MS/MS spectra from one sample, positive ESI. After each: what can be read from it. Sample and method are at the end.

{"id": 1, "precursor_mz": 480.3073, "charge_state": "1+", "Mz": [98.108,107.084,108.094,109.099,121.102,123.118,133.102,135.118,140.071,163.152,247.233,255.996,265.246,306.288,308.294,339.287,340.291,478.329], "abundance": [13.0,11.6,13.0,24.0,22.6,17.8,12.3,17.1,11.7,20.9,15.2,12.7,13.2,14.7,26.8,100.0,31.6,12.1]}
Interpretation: Peaks explained: 308.294 C20H38NO+, 133.102 C10H13+, 121.102 C9H13+. Fragments are those of a lysophosphatidylethanolamine. Mass fits LPE 18:1, C23H46NO7P, as [M+H]+. It comes off at 410 s.

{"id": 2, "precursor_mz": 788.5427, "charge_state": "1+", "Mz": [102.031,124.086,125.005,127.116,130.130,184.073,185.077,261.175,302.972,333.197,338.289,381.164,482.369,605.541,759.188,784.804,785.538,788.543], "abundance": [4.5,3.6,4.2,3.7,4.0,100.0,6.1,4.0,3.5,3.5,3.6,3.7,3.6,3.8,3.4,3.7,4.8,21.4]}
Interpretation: Ion formula C42H79NO10P+; adduct and structure open. Likely class: Glycerophospholipids. It comes off at 574 s.

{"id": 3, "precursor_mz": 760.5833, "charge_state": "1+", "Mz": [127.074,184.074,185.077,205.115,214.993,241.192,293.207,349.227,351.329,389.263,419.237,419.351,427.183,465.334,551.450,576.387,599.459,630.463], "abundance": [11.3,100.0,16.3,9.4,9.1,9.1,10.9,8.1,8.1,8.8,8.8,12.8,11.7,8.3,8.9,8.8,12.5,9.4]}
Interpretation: Peaks explained: 465.334 C24H50O6P+, 419.351 C27H47O3+. phosphatidylcholine; PC 34:1; C42H82NO8P; [M+H]+. It comes off at 538 s.

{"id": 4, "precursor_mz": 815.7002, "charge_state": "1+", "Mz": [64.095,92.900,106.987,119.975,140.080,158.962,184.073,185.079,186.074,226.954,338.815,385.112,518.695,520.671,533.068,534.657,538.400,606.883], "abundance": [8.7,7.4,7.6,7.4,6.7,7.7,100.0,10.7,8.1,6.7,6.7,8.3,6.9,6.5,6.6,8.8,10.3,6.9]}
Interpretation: sphingomyelin; SM 42:1;O2; C47H95N2O6P; [M+H]+. Sum composition; the individual chains are not resolved. It comes off at 799 s.

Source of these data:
Sample origin: Mus musculus
MS platform: maXis
Preparation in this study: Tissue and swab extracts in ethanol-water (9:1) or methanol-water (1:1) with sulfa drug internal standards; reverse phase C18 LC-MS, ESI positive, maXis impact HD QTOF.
Sample metadata: health: healthy; sex: female; method: extraction ethanol-water (9:1); C18 positive ESI; extract: ethanol-water (9:1); genotype: specific pathogen free
Title: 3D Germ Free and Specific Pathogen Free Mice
